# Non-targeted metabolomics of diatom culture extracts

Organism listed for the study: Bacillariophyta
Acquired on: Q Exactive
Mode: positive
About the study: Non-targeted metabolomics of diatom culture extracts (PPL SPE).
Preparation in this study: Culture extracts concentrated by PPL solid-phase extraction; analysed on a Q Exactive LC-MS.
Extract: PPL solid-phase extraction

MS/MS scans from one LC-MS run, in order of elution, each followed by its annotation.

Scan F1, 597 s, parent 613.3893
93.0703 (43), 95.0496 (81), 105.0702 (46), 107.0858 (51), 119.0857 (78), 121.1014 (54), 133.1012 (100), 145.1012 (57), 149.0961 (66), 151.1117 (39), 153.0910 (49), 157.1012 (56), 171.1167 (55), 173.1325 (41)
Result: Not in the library, but it fragments like Astaxanthin (CC(C=CC=C(C)C=CC1C(C)C(=O)C(=O)CC1(C)C)=CC=CC=C(C)C=CC=C(C)C=CC1C(C)C(=O)C(=O)CC1(C)C) offset by +15.9949 = +O. 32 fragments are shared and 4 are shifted. Likely C40H52O5, observed as [M+H]+. The scaffold is a hypothesis.
Annotated peaks: 93.0703: C7H9+ | 95.0496: C6H7O+ | 105.0702: C8H9+ | 107.0858: C8H11+ | 119.0857: C9H11+ | 151.1117: C10H15O+ | 153.0910: C9H13O2+ | 157.1012: C12H13+ | 171.1167: C13H15+ | 173.1325: C13H17+

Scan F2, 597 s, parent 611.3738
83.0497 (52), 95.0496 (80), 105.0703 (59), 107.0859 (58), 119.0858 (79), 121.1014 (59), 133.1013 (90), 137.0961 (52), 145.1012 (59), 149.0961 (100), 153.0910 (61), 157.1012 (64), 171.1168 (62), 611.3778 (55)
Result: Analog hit: Astaxanthin | CC(C=CC=C(C)C=CC1C(C)C(=O)C(=O)CC1(C)C)=CC=CC=C(C)C=CC=C(C)C=CC1C(C)C(=O)C(=O)CC1(C)C | [M+H]+ | delta +13.9793 | +O -H2. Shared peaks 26, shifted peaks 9. Likely C40H50O5, observed as [M+H]+. The link is tentative.
Annotated peaks: 83.0497: C5H7O+ | 95.0496: C6H7O+ | 105.0703: C8H9+ | 107.0859: C8H11+ | 119.0858: C9H11+ | 137.0961: C9H13O+ | 157.1012: C12H13+ | 171.1168: C13H15+ | 611.3778: C40H51O5+ precursor

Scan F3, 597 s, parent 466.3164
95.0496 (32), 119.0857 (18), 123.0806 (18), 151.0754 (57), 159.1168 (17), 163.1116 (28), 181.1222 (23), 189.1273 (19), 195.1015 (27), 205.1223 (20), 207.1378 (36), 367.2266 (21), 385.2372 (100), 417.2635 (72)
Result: Composition C26H44NO6+; not identified further. Estimated probability 1.00.
Annotated peaks: 95.0496: C6H7O+ | 119.0857: C9H11+ | 151.0754: C9H11O2+ | 159.1168: C12H15+ | 163.1116: C11H15O+ | 181.1222: C11H17O2+ | 189.1273: C13H17O+ | 195.1015: C11H15O3+ | 205.1223: C13H17O2+ | 207.1378: C13H19O2+ | 367.2266: C24H31O3+ loss of C2H13NO3 | 385.2372: C24H33O4+ loss of C2H11NO2 | 417.2635: C25H37O5+ loss of CH7NO

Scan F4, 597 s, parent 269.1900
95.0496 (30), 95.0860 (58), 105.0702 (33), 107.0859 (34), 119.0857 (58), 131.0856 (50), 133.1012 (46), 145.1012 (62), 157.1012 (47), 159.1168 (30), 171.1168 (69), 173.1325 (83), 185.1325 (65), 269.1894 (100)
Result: Composition C19H25O+; not identified further. Estimated probability 1.00.
Annotated peaks: 95.0496: C6H7O+ loss of C13H18 | 95.0860: C7H11+ loss of C12H14O | 105.0702: C8H9+ loss of C11H16O | 107.0859: C8H11+ loss of C11H14O | 119.0857: C9H11+ loss of C10H14O | 131.0856: C10H11+ loss of C9H14O | 157.1012: C12H13+ loss of C7H12O | 159.1168: C12H15+ loss of C7H10O | 171.1168: C13H15+ loss of C6H10O | 173.1325: C13H17+ loss of C6H8O | 185.1325: C14H17+ loss of C5H8O | 269.1894: C19H25O+ precursor

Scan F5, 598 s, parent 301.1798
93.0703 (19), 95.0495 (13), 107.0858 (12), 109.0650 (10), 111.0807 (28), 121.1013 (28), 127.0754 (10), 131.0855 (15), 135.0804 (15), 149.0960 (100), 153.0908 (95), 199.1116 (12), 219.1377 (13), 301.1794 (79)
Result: Composition C19H25O3+; not identified further. Estimated probability 1.00.
Annotated peaks: 93.0703: C7H9+ | 95.0495: C6H7O+ | 107.0858: C8H11+ loss of C11H14O3 | 109.0650: C7H9O+ loss of C12H16O2 | 111.0807: C7H11O+ loss of C12H14O2 | 127.0754: C7H11O2+ loss of C12H14O | 131.0855: C10H11+ loss of C9H14O3 | 153.0908: C9H13O2+ loss of C10H12O | 199.1116: C14H15O+ loss of C5H10O2 | 219.1377: C14H19O2+ loss of C5H6O | 301.1794: C19H25O3+ precursor

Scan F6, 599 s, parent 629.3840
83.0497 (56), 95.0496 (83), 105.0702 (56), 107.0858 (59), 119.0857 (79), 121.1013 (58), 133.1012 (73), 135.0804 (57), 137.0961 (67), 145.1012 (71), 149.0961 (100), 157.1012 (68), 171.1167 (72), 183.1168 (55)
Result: Composition C40H53O6+; not identified further. Likely class: Prenol lipids. Estimated probability 0.97.
Annotated peaks: 83.0497: C5H7O+ | 95.0496: C6H7O+ | 105.0702: C8H9+ | 107.0858: C8H11+ | 119.0857: C9H11+ | 137.0961: C9H13O+ | 157.1012: C12H13+ | 171.1167: C13H15+ | 183.1168: C14H15+

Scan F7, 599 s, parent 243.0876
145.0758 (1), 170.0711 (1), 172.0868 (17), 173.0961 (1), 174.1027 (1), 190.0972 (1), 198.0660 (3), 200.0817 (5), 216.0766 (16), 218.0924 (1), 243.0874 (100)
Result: [M+H]+ of lumichrome (C12H10N4O2); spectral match. Cc1cc2nc3[nH]c(=O)[nH]c(=O)c3nc2cc1C.
Annotated peaks: 172.0868: C10H10N3+ loss of C2HNO2 | 198.0660: C11H8N3O+ loss of CH3NO | 200.0817: C11H10N3O+ loss of HNCO | 216.0766: C11H10N3O2+ loss of HCN | 243.0874: C12H11N4O2+ precursor

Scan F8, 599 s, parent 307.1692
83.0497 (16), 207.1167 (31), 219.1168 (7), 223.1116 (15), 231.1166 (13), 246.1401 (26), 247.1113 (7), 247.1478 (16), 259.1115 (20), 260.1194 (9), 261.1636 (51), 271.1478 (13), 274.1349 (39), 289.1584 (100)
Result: Composition C21H23O2+; not identified further. Estimated probability 0.99.
Annotated peaks: 83.0497: C5H7O+ | 207.1167: C16H15+ loss of C5H8O2 | 219.1168: C17H15+ loss of C4H8O2 | 223.1116: C16H15O+ loss of C5H8O | 231.1166: C18H15+ loss of C3H8O2 | 246.1401: C19H18+• | 247.1113: C18H15O+ loss of C3H8O | 247.1478: C19H19+ loss of C2H4O2 | 259.1115: C19H15O+ loss of C2H8O | 261.1636: C20H21+ loss of CH2O2 | 271.1478: C21H19+ loss of 2 H2O | 274.1349: C20H18O+• | 289.1584: C21H21O+ loss of H2O

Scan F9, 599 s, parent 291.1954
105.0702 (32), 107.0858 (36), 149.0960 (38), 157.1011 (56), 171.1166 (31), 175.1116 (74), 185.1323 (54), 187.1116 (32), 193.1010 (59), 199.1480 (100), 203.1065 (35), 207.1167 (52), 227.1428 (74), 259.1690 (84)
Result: Composition C18H27O3+; not identified further. Estimated probability 1.00.
Annotated peaks: 105.0702: C8H9+ loss of C10H18O3 | 107.0858: C8H11+ loss of C10H16O3 | 157.1011: C12H13+ loss of C6H14O3 | 171.1166: C13H15+ loss of C5H12O3 | 175.1116: C12H15O+ loss of C6H12O2 | 185.1323: C14H17+ loss of C4H10O3 | 187.1116: C13H15O+ loss of C5H12O2 | 193.1010: C15H13+ loss of C3H14O3 | 199.1480: C15H19+ loss of C3H8O3 | 203.1065: C13H15O2+ loss of C5H12O | 207.1167: C16H15+ loss of C2H12O3 | 227.1428: C16H19O+ loss of C2H8O2 | 259.1690: C17H23O2+ loss of CH4O

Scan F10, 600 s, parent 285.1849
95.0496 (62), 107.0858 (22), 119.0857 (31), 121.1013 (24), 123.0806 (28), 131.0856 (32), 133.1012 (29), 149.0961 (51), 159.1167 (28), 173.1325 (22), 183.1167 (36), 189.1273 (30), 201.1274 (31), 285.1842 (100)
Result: Composition C19H25O2+; not identified further. Estimated probability 1.00.
Annotated peaks: 95.0496: C6H7O+ loss of C13H18O | 107.0858: C8H11+ loss of C11H14O2 | 119.0857: C9H11+ loss of C10H14O2 | 131.0856: C10H11+ loss of C9H14O2 | 159.1167: C12H15+ loss of C7H10O2 | 173.1325: C13H17+ loss of C6H8O2 | 183.1167: C14H15+ loss of C5H10O2 | 189.1273: C13H17O+ loss of C6H8O | 201.1274: C14H17O+ loss of C5H8O | 285.1842: C19H25O2+ precursor

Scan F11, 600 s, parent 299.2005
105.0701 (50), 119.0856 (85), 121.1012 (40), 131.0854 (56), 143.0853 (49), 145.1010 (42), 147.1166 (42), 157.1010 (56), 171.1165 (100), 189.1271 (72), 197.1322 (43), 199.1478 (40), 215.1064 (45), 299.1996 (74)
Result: Composition C20H27O2+; not identified further. Estimated probability 1.00.
Annotated peaks: 105.0701: C8H9+ loss of C12H18O2 | 119.0856: C9H11+ loss of C11H16O2 | 131.0854: C10H11+ loss of C10H16O2 | 143.0853: C11H11+ loss of C9H16O2 | 147.1166: C11H15+ loss of C9H12O2 | 157.1010: C12H13+ loss of C8H14O2 | 171.1165: C13H15+ loss of C7H12O2 | 189.1271: C13H17O+ loss of C7H10O | 197.1322: C15H17+ loss of C5H10O2 | 199.1478: C15H19+ loss of C5H8O2 | 215.1064: C14H15O2+ loss of C6H12 | 299.1996: C20H27O2+ precursor

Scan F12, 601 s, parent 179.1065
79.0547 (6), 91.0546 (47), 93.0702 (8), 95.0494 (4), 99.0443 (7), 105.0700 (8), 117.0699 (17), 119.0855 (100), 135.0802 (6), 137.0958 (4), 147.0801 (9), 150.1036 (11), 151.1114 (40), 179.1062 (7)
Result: Composition C11H15O2+; not identified further. Estimated probability 1.00.
Annotated peaks: 79.0547: C6H7+ loss of C5H8O2 | 91.0546: C7H7+ loss of C4H8O2 | 93.0702: C7H9+ loss of C4H6O2 | 99.0443: C5H7O2+ loss of C6H8 | 105.0700: C8H9+ loss of C3H6O2 | 117.0699: C9H9+ loss of C2H6O2 | 119.0855: C9H11+ loss of C2H4O2 | 147.0801: C10H11O+ loss of CH4O | 150.1036: C10H14O+• | 151.1114: C10H15O+ loss of CO | 179.1062: C11H15O2+ precursor

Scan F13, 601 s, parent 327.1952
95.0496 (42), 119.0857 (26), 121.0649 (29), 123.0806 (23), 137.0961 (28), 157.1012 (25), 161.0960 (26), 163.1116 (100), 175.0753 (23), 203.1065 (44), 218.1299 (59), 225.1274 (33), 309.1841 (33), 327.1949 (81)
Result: Composition C21H27O3+; not identified further. Estimated probability 1.00.
Annotated peaks: 95.0496: C6H7O+ | 119.0857: C9H11+ | 121.0649: C8H9O+ | 137.0961: C9H13O+ loss of C12H14O2 | 157.1012: C12H13+ loss of C9H14O3 | 161.0960: C11H13O+ loss of C10H14O2 | 163.1116: C11H15O+ loss of C10H12O2 | 175.0753: C11H11O2+ loss of C10H16O | 203.1065: C13H15O2+ loss of C8H12O | 218.1299: C14H18O2+• | 225.1274: C16H17O+ loss of C5H10O2 | 327.1949: C21H27O3+ precursor

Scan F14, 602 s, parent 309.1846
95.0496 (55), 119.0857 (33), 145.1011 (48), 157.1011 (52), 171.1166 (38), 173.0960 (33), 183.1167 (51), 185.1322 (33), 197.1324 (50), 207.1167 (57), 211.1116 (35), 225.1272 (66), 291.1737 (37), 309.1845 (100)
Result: Composition C21H25O2+; not identified further. Estimated probability 1.00.
Annotated peaks: 95.0496: C6H7O+ | 119.0857: C9H11+ loss of C12H14O2 | 157.1011: C12H13+ loss of C9H12O2 | 171.1166: C13H15+ loss of C8H10O2 | 173.0960: C12H13O+ loss of C9H12O | 183.1167: C14H15+ loss of C7H10O2 | 185.1322: C14H17+ loss of C7H8O2 | 197.1324: C15H17+ loss of C6H8O2 | 207.1167: C16H15+ loss of C5H10O2 | 211.1116: C15H15O+ loss of C6H10O | 225.1272: C16H17O+ loss of C5H8O | 291.1737: C21H23O+ loss of H2O | 309.1845: C21H25O2+ precursor

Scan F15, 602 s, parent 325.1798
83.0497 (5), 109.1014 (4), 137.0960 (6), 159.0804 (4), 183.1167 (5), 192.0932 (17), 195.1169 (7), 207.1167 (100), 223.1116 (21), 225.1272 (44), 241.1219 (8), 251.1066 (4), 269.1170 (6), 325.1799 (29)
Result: Composition C21H25O3+; not identified further. Estimated probability 1.00.
Annotated peaks: 83.0497: C5H7O+ | 109.1014: C8H13+ | 137.0960: C9H13O+ loss of C12H12O2 | 159.0804: C11H11O+ loss of C10H14O2 | 183.1167: C14H15+ loss of C7H10O3 | 192.0932: C15H12+• | 195.1169: C15H15+ loss of C6H10O3 | 207.1167: C16H15+ loss of C5H10O3 | 223.1116: C16H15O+ loss of C5H10O2 | 225.1272: C16H17O+ loss of C5H8O2 | 241.1219: C16H17O2+ loss of C5H8O | 251.1066: C17H15O2+ loss of C4H10O | 269.1170: C17H17O3+ loss of C4H8 | 325.1799: C21H25O3+ precursor

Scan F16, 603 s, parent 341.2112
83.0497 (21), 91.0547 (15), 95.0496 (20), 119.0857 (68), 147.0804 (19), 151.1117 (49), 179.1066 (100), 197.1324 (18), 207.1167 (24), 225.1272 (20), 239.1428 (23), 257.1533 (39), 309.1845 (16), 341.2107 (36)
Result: Composition C22H29O3+; not identified further. Estimated probability 1.00.
Annotated peaks: 83.0497: C5H7O+ | 91.0547: C7H7+ | 95.0496: C6H7O+ | 119.0857: C9H11+ | 147.0804: C10H11O+ loss of C12H18O2 | 151.1117: C10H15O+ loss of C12H14O2 | 179.1066: C11H15O2+ loss of C11H14O | 197.1324: C15H17+ loss of C7H12O3 | 207.1167: C16H15+ loss of C6H14O3 | 225.1272: C16H17O+ loss of C6H12O2 | 239.1428: C17H19O+ loss of C5H10O2 | 257.1533: C17H21O2+ loss of C5H8O | 309.1845: C21H25O2+ loss of CH4O | 341.2107: C22H29O3+ precursor

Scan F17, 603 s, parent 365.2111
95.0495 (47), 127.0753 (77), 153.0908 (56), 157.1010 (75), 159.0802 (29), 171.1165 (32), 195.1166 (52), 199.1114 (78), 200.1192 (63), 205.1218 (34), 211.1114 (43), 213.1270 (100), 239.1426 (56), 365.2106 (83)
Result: Composition C24H29O3+; not identified further. Estimated probability 1.00.
Annotated peaks: 95.0495: C6H7O+ | 127.0753: C7H11O2+ | 153.0908: C9H13O2+ | 157.1010: C12H13+ | 159.0802: C11H11O+ | 171.1165: C13H15+ loss of C11H14O3 | 195.1166: C15H15+ loss of C9H14O3 | 199.1114: C14H15O+ loss of C10H14O2 | 200.1192: C14H16O+• | 205.1218: C13H17O2+ loss of C11H12O | 211.1114: C15H15O+ loss of C9H14O2 | 213.1270: C15H17O+ loss of C9H12O2 | 239.1426: C17H19O+ loss of C7H10O2 | 365.2106: C24H29O3+ precursor

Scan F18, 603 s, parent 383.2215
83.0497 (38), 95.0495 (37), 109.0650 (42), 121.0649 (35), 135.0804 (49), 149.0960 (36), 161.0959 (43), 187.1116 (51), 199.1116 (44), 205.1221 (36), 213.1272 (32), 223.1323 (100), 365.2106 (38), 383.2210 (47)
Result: Composition C24H31O4+; not identified further. Estimated probability 1.00.
Annotated peaks: 83.0497: C5H7O+ | 95.0495: C6H7O+ | 109.0650: C7H9O+ | 121.0649: C8H9O+ | 161.0959: C11H13O+ | 187.1116: C13H15O+ loss of C11H16O3 | 199.1116: C14H15O+ loss of C10H16O3 | 205.1221: C13H17O2+ loss of C11H14O2 | 213.1272: C15H17O+ loss of C9H14O3 | 223.1323: C13H19O3+ loss of C11H12O | 365.2106: C24H29O3+ loss of H2O | 383.2210: C24H31O4+ precursor

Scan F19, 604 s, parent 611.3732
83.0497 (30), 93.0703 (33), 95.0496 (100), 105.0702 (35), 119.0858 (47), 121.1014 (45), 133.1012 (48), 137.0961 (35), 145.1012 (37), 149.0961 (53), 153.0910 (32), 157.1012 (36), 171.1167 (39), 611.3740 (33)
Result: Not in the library, but it fragments like Astaxanthin (CC(C=CC=C(C)C=CC1C(C)C(=O)C(=O)CC1(C)C)=CC=CC=C(C)C=CC=C(C)C=CC1C(C)C(=O)C(=O)CC1(C)C) offset by +13.9793 = +O -H2. (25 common, 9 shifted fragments) Ion C40H51O5+, neutral C40H50O5. Treat the relationship as a lead only.
Annotated peaks: 83.0497: C5H7O+ | 93.0703: C7H9+ | 95.0496: C6H7O+ | 105.0702: C8H9+ | 119.0858: C9H11+ | 137.0961: C9H13O+ | 157.1012: C12H13+ | 171.1167: C13H15+ | 611.3740: C40H51O5+ precursor

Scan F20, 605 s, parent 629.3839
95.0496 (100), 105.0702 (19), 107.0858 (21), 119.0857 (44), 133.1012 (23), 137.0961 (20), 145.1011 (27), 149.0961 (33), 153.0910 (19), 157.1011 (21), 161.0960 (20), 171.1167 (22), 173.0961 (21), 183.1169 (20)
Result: Composition C40H53O6+; not identified further. Estimated probability 0.97.
Annotated peaks: 95.0496: C6H7O+ | 105.0702: C8H9+ | 107.0858: C8H11+ | 119.0857: C9H11+ | 137.0961: C9H13O+ | 153.0910: C9H13O2+ | 157.1011: C12H13+ | 161.0960: C11H13O+ | 171.1167: C13H15+ | 173.0961: C12H13O+ | 183.1169: C14H15+

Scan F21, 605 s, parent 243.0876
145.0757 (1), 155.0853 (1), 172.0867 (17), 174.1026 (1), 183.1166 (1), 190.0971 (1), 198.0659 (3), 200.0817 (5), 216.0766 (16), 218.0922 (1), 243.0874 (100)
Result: lumichrome, C12H10N4O2, [M+H]+, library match (level 2). SMILES Cc1cc2nc3[nH]c(=O)[nH]c(=O)c3nc2cc1C Regioisomers cannot be ruled out by MS2.
Annotated peaks: 172.0867: C10H10N3+ loss of C2HNO2 | 198.0659: C11H8N3O+ loss of CH3NO | 200.0817: C11H10N3O+ loss of HNCO | 216.0766: C11H10N3O2+ loss of HCN | 243.0874: C12H11N4O2+ precursor

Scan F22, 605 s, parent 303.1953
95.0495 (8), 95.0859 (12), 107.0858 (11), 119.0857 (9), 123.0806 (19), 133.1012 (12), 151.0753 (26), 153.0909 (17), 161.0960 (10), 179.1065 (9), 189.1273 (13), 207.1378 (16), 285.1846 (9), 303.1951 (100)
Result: Composition C19H27O3+; not identified further. Estimated probability 1.00.
Annotated peaks: 95.0495: C6H7O+ | 95.0859: C7H11+ | 107.0858: C8H11+ loss of C11H16O3 | 119.0857: C9H11+ loss of C10H16O3 | 151.0753: C9H11O2+ loss of C10H16O | 153.0909: C9H13O2+ loss of C10H14O | 161.0960: C11H13O+ loss of C8H14O2 | 179.1065: C11H15O2+ loss of C8H12O | 189.1273: C13H17O+ loss of C6H10O2 | 207.1378: C13H19O2+ loss of C6H8O | 285.1846: C19H25O2+ loss of H2O | 303.1951: C19H27O3+ precursor

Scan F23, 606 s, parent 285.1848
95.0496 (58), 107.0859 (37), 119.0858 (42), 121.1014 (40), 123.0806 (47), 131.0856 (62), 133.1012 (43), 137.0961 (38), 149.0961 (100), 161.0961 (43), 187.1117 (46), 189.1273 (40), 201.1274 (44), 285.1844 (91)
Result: Composition C19H25O2+; not identified further. Estimated probability 1.00.
Annotated peaks: 95.0496: C6H7O+ loss of C13H18O | 107.0859: C8H11+ loss of C11H14O2 | 119.0858: C9H11+ loss of C10H14O2 | 131.0856: C10H11+ loss of C9H14O2 | 137.0961: C9H13O+ loss of C10H12O | 161.0961: C11H13O+ loss of C8H12O | 187.1117: C13H15O+ loss of C6H10O | 189.1273: C13H17O+ loss of C6H8O | 201.1274: C14H17O+ loss of C5H8O | 285.1844: C19H25O2+ precursor

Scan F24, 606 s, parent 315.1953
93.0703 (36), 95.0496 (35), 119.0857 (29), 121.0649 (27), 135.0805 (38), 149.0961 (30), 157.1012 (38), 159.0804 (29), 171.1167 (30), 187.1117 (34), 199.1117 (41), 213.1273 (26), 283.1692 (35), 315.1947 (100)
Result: Composition C20H27O3+; not identified further. Estimated probability 0.99.
Annotated peaks: 93.0703: C7H9+ | 95.0496: C6H7O+ | 119.0857: C9H11+ loss of C11H16O3 | 121.0649: C8H9O+ loss of C12H18O2 | 157.1012: C12H13+ loss of C8H14O3 | 159.0804: C11H11O+ loss of C9H16O2 | 171.1167: C13H15+ loss of C7H12O3 | 187.1117: C13H15O+ loss of C7H12O2 | 199.1117: C14H15O+ loss of C6H12O2 | 213.1273: C15H17O+ loss of C5H10O2 | 283.1692: C19H23O2+ loss of CH4O | 315.1947: C20H27O3+ precursor

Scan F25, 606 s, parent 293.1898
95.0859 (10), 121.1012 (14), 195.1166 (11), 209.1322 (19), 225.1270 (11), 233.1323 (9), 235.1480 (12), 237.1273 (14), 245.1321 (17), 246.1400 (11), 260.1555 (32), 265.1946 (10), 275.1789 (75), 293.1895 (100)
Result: Composition C21H25O+; not identified further. Estimated probability 0.91.
Annotated peaks: 95.0859: C7H11+ loss of C14H14O | 195.1166: C15H15+ loss of C6H10O | 209.1322: C16H17+ loss of C5H8O | 225.1270: C16H17O+ loss of C5H8 | 233.1323: C18H17+ loss of C3H8O | 235.1480: C18H19+ loss of C3H6O | 237.1273: C17H17O+ loss of C4H8 | 245.1321: C19H17+ loss of C2H8O | 246.1400: C19H18+• | 260.1555: C20H20+• | 265.1946: C20H25+ loss of CO | 275.1789: C21H23+ loss of H2O | 293.1895: C21H25O+ precursor

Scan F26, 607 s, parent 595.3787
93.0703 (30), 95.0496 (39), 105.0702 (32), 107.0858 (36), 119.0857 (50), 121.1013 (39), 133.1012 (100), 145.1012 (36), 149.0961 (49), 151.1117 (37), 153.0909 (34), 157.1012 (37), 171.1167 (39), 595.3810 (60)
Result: Best ion formula, uncertain: C40H51O4+. Estimated probability 0.88.
Annotated peaks: 93.0703: C7H9+ | 95.0496: C6H7O+ | 105.0702: C8H9+ | 107.0858: C8H11+ | 119.0857: C9H11+ | 151.1117: C10H15O+ | 153.0909: C9H13O2+ | 157.1012: C12H13+ | 171.1167: C13H15+ | 595.3810: C40H51O4+ precursor

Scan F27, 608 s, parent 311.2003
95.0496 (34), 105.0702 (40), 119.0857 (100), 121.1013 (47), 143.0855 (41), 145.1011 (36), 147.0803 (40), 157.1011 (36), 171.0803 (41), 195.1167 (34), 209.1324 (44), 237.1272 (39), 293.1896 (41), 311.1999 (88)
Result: Composition C21H27O2+; not identified further. Estimated probability 1.00.
Annotated peaks: 95.0496: C6H7O+ | 105.0702: C8H9+ | 119.0857: C9H11+ loss of C12H16O2 | 143.0855: C11H11+ loss of C10H16O2 | 147.0803: C10H11O+ loss of C11H16O | 157.1011: C12H13+ loss of C9H14O2 | 171.0803: C12H11O+ loss of C9H16O | 195.1167: C15H15+ loss of C6H12O2 | 209.1324: C16H17+ loss of C5H10O2 | 237.1272: C17H17O+ loss of C4H10O | 293.1896: C21H25O+ loss of H2O | 311.1999: C21H27O2+ precursor

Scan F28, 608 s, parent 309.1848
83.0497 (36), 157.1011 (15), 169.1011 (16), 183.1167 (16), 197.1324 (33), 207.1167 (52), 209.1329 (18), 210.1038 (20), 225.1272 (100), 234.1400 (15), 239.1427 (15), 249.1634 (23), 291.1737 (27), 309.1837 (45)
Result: Composition C21H25O2+; not identified further. Estimated probability 1.00.
Annotated peaks: 83.0497: C5H7O+ | 157.1011: C12H13+ loss of C9H12O2 | 169.1011: C13H13+ loss of C8H12O2 | 183.1167: C14H15+ loss of C7H10O2 | 197.1324: C15H17+ loss of C6H8O2 | 207.1167: C16H15+ loss of C5H10O2 | 209.1329: C16H17+ loss of C5H8O2 | 210.1038: C15H14O+• | 225.1272: C16H17O+ loss of C5H8O | 234.1400: C18H18+• | 239.1427: C17H19O+ loss of C4H6O | 249.1634: C19H21+ loss of C2H4O2 | 291.1737: C21H23O+ loss of H2O | 309.1837: C21H25O2+ precursor

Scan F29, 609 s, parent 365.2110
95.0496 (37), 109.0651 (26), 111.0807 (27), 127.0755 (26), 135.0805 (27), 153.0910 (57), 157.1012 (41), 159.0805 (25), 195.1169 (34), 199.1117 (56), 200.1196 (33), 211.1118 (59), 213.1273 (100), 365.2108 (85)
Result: Composition C24H29O3+; not identified further. Estimated probability 1.00.
Annotated peaks: 95.0496: C6H7O+ | 109.0651: C7H9O+ | 111.0807: C7H11O+ | 127.0755: C7H11O2+ | 153.0910: C9H13O2+ | 157.1012: C12H13+ | 159.0805: C11H11O+ | 195.1169: C15H15+ loss of C9H14O3 | 199.1117: C14H15O+ loss of C10H14O2 | 200.1196: C14H16O+• | 211.1118: C15H15O+ loss of C9H14O2 | 213.1273: C15H17O+ loss of C9H12O2 | 365.2108: C24H29O3+ precursor

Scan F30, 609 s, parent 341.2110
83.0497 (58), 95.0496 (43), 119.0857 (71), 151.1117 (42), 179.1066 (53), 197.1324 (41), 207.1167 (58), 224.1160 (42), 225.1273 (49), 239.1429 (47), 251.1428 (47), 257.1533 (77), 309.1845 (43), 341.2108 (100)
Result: Composition C22H29O3+; not identified further. Estimated probability 1.00.
Annotated peaks: 83.0497: C5H7O+ | 95.0496: C6H7O+ | 119.0857: C9H11+ | 151.1117: C10H15O+ loss of C12H14O2 | 179.1066: C11H15O2+ loss of C11H14O | 197.1324: C15H17+ loss of C7H12O3 | 207.1167: C16H15+ loss of C6H14O3 | 225.1273: C16H17O+ loss of C6H12O2 | 239.1429: C17H19O+ loss of C5H10O2 | 251.1428: C18H19O+ loss of C4H10O2 | 257.1533: C17H21O2+ loss of C5H8O | 309.1845: C21H25O2+ loss of CH4O | 341.2108: C22H29O3+ precursor

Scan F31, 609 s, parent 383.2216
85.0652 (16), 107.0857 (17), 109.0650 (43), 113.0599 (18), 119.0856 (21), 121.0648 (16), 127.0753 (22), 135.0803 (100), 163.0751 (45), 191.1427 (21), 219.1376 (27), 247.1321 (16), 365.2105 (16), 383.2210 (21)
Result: Composition C24H31O4+; not identified further. Estimated probability 1.00.
Annotated peaks: 85.0652: C5H9O+ | 107.0857: C8H11+ | 109.0650: C7H9O+ | 113.0599: C6H9O2+ | 119.0856: C9H11+ | 121.0648: C8H9O+ | 127.0753: C7H11O2+ | 163.0751: C10H11O2+ | 191.1427: C13H19O+ loss of C11H12O3 | 219.1376: C14H19O2+ loss of C10H12O2 | 247.1321: C15H19O3+ loss of C9H12O | 365.2105: C24H29O3+ loss of H2O | 383.2210: C24H31O4+ precursor

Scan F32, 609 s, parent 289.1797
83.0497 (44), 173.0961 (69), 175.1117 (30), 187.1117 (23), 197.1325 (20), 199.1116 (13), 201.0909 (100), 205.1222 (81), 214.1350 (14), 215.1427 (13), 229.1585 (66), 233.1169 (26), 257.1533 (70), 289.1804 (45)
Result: Composition C18H25O3+; not identified further. Estimated probability 1.00.
Annotated peaks: 83.0497: C5H7O+ | 173.0961: C12H13O+ loss of C6H12O2 | 175.1117: C12H15O+ loss of C6H10O2 | 187.1117: C13H15O+ loss of C5H10O2 | 197.1325: C15H17+ loss of C3H8O3 | 199.1116: C14H15O+ loss of C4H10O2 | 201.0909: C13H13O2+ loss of C5H12O | 205.1222: C13H17O2+ loss of C5H8O | 214.1350: C15H18O+• | 215.1427: C15H19O+ loss of C3H6O2 | 229.1585: C16H21O+ loss of C2H4O2 | 233.1169: C14H17O3+ loss of C4H8 | 257.1533: C17H21O2+ loss of CH4O | 289.1804: C18H25O3+ precursor

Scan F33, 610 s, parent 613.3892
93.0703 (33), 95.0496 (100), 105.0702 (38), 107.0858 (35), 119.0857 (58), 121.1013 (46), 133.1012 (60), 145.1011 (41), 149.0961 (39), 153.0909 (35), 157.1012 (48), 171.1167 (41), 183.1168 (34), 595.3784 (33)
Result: Level 3: related to the [M+H]+ ion of Astaxanthin, CC(C=CC=C(C)C=CC1C(C)C(=O)C(=O)CC1(C)C)=CC=CC=C(C)C=CC=C(C)C=CC1C(C)C(=O)C(=O)CC1(C)C, with +O (+15.9949 Da). (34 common, 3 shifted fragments) Formula C40H52O5, [M+H]+. The scaffold is a hypothesis.
Annotated peaks: 93.0703: C7H9+ | 95.0496: C6H7O+ | 105.0702: C8H9+ | 107.0858: C8H11+ | 119.0857: C9H11+ | 153.0909: C9H13O2+ | 157.1012: C12H13+ | 171.1167: C13H15+ | 183.1168: C14H15+
